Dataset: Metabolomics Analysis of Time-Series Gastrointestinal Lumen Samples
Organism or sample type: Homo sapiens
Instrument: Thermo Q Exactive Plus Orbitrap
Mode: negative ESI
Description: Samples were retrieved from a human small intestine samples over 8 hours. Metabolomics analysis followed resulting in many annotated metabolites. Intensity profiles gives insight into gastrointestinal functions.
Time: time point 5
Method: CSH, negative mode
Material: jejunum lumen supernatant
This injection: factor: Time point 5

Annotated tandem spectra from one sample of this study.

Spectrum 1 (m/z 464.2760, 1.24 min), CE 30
78.9573 : 3
140.0105 : 3
196.0363 : 9 = C5H11NO5P-
214.0472 : 2
267.2317 : 100 = C17H31O2- (loss of C5H12NO5P)
464.2762 : 21 = precursor
Annotation: LPE 17:1, C22H44NO7P, [M-H]-; lysophosphatidylethanolamine by its class-specific fragments.

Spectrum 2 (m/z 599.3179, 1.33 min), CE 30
78.9574 : 6
150.0582 : 3
152.9943 : 48 = C3H6O5P-
157.1125 : 3
184.9032 : 3
241.0113 : 30 = C6H10O8P-
283.2630 : 71 = C18H35O2-
315.0483 : 20
562.2164 : 3
599.3176 : 100 = precursor
Annotation: Lipid: LPI 18:0 (C27H53O12P, [M-H]-).

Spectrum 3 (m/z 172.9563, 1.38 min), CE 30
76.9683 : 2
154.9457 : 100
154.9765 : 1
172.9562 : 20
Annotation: The ion is C7H3Cl2O-. Possibly formed in the source.

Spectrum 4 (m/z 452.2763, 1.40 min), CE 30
78.9573 : 4
140.0106 : 3
196.0364 : 10 = C5H11NO5P-
214.0476 : 2
255.2083 : 2
255.2316 : 100 = C16H31O2- (loss of C5H12NO5P)
452.2761 : 19 = precursor
Annotation: LPE 16:0, C21H44NO7P, [M-H]-; lysophosphatidylethanolamine by its class-specific fragments. The spectrum gives chain length, not branching or attachment site.

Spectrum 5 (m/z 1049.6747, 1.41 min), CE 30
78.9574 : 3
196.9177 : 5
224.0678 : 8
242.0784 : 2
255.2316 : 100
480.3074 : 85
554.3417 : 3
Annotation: Unknown.

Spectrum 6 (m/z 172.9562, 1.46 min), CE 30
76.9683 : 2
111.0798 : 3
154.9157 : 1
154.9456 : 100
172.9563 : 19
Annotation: The ion is C7H3Cl2O-. Possibly formed in the source.

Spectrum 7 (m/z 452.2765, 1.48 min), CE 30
78.9575 : 5
140.0100 : 1
154.9455 : 8
155.9456 : 4
172.9556 : 10
173.9564 : 7
184.0936 : 1
196.0367 : 10 = C5H11NO5P-
255.1996 : 1
255.2073 : 1
255.2317 : 100 = C16H31O2- (loss of C5H12NO5P)
278.2211 : 2
452.2754 : 23 = precursor
Annotation: lysophosphatidylethanolamine; LPE 16:0; C21H44NO7P; [M-H]-.

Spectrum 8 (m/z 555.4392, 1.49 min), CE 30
97.9358 : 1
116.9791 : 1
159.9911 : 1
196.8580 : 7
224.0683 : 2
254.9065 : 2
255.2312 : 18 = C16H31O2-
256.2350 : 28
269.1123 : 1
277.1806 : 2
277.2159 : 100 = C18H29O2-
293.0665 : 1
304.1891 : 1
304.2243 : 2
480.3064 : 1
481.3113 : 24
Annotation: The ion is C36H59O4-. Class: Fatty Acyls. Another ion of the same compound would help confirm this.

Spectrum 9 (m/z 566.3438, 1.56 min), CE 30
76.9054 : 2
78.9575 : 4
163.1290 : 2
224.0678 : 9 = C7H15NO5P-
281.2472 : 100 = C18H33O2-
506.3218 : 47 = C25H49NO7P- (loss of C2H4O2)
Annotation: Level 3: LPC 18:1 | C26H52NO7P | [M+HCOO]-.

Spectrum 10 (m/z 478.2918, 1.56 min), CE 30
78.9572 : 4
140.0105 : 2
196.0364 : 9 = C5H11NO5P-
214.0472 : 2
281.2472 : 100 = C18H33O2- (loss of C5H12NO5P)
478.2913 : 26 = precursor
Annotation: LPE 18:1, C23H46NO7P, [M-H]-; lysophosphatidylethanolamine by its class-specific fragments. The chain is known only by its carbons and double bonds.

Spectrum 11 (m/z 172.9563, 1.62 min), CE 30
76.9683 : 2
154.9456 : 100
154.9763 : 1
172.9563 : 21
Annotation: The ion is C7H3Cl2O-. Possibly formed in the source.

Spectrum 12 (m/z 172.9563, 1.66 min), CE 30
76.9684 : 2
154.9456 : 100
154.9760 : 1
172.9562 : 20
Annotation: The ion is C7H3Cl2O-. Possibly formed in the source.

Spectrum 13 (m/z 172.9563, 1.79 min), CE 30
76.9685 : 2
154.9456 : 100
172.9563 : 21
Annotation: The ion is C7H3Cl2O-. Possibly formed in the source.

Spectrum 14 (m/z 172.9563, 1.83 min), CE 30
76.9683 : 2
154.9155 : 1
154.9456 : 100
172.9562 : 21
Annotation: The ion is C7H3Cl2O-. Possibly formed in the source.

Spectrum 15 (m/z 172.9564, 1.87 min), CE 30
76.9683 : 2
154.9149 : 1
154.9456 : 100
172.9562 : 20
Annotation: The ion is C7H3Cl2O-. Possibly formed in the source.

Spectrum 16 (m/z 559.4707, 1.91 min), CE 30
198.1479 : 4
279.2317 : 100 = C18H31O2-
Annotation: The ion is C36H63O4-.

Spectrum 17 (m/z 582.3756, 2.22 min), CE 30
78.9573 : 3
168.0416 : 3 = C4H11NO4P-
224.0681 : 9 = C7H15NO5P-
283.2630 : 100 = C18H35O2-
508.3386 : 48 = C25H51NO7P- (loss of C3H6O2)
508.4249 : 2
Annotation: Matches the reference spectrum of LPC 18:0: C26H54NO7P, ion [M+CH3COO]-. The spectrum gives chain length, not branching or attachment site.

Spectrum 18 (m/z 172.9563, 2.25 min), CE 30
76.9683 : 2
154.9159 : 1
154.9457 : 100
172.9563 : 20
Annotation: The ion is C7H3Cl2O-. Possibly formed in the source.

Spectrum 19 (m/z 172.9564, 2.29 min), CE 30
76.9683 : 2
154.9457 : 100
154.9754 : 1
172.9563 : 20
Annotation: The ion is C7H3Cl2O-. Possibly formed in the source.

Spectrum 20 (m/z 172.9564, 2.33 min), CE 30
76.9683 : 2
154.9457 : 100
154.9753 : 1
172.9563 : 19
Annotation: The ion is C7H3Cl2O-. Possibly formed in the source.
